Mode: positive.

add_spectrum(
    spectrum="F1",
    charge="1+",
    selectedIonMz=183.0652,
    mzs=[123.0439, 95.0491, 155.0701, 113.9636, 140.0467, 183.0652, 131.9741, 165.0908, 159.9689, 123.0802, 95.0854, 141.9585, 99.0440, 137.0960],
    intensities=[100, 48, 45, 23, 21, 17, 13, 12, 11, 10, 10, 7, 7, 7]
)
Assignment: Composition C9H11O4+; not identified further. Elutes at 2.6 min.
Fragment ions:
  183.0652 precursor
  155.0701 C8H11O3+ loss of CO
  140.0467 C7H8O3+•
  123.0439 C7H7O2+ loss of C2H4O2
  99.0440 C5H7O2+ loss of C4H4O2
  95.0854 C7H11+ loss of C2O4
  95.0491 C6H7O+ loss of C3H4O3

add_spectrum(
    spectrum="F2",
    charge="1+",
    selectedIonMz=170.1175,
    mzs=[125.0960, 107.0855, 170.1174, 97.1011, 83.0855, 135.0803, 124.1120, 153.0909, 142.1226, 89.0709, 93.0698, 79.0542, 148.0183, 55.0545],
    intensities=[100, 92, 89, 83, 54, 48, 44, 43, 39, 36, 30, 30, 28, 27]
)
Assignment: Composition C9H16NO2+; not identified further. Elutes at 2.6 min.
Fragment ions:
  170.1174 precursor
  153.0909 C9H13O2+ loss of NH3
  142.1226 C8H16NO+ loss of CO
  135.0803 C9H11O+ loss of H2O + NH3
  125.0960 C8H13O+ loss of CH3NO
  124.1120 C8H14N+ loss of CH2O2
  107.0855 C8H11+ loss of CH5NO2
  97.1011 C7H13+ loss of C2H3NO2
  93.0698 C7H9+ loss of C2H7NO2
  83.0855 C6H11+ loss of C3H5NO2
  79.0542 C6H7+ loss of C3H9NO2
  55.0545 C4H7+

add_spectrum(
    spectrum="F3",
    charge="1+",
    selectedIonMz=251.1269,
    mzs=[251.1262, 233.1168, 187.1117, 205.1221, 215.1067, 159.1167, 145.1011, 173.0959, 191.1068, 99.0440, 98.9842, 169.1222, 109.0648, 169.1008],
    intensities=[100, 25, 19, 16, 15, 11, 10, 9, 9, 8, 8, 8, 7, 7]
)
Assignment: Composition C14H19O4+; not identified further. Elutes at 2.6 min.
Fragment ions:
  251.1262 precursor
  233.1168 C14H17O3+ loss of H2O
  215.1067 C14H15O2+ loss of 2 H2O
  205.1221 C13H17O2+ loss of CH2O2
  191.1068 C12H15O2+ loss of C2H4O2
  187.1117 C13H15O+ loss of CH2O2 + H2O
  173.0959 C12H13O+ loss of C2H6O3
  169.1222 C10H17O2+ loss of C4H2O2
  169.1008 C13H13+ loss of CH6O4
  159.1167 C12H15+ loss of C2H4O4
  145.1011 C11H13+
  109.0648 C7H9O+
  99.0440 C5H7O2+

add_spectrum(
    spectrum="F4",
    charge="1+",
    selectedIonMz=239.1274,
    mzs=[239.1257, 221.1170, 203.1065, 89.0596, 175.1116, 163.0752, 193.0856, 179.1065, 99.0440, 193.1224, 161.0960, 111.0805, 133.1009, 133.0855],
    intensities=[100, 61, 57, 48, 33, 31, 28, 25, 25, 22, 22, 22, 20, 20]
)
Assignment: No annotation. Elutes at 2.7 min.

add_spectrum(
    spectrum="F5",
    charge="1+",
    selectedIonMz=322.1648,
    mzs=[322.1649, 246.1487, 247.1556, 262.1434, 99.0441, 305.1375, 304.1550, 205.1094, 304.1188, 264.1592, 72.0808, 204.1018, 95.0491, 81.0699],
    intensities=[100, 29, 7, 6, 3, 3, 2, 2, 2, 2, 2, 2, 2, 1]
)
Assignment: Composition C17H24NO5+; not identified further. Elutes at 2.7 min.
Fragment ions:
  322.1649 precursor
  305.1375 C17H21O5+ loss of NH3
  304.1550 C17H22NO4+ loss of H2O
  264.1592 C15H22NO3+ loss of C2H2O2
  262.1434 C15H20NO3+ loss of C2H4O2
  247.1556 C15H21NO2+•
  246.1487 C15H20NO2+ loss of C2H4O3
  204.1018 C12H14NO2+
  99.0441 C5H7O2+
  95.0491 C6H7O+
  81.0699 C6H9+
  72.0808 C4H10N+

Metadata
Source given for the study: built environment
MS platform: Q Exactive
Extract: 50% ethanol
Method: C18 positive ESI Q Exactive Plus
Material: wood surface swab
Setting: teaching building
Surface location: Male Statue
Study: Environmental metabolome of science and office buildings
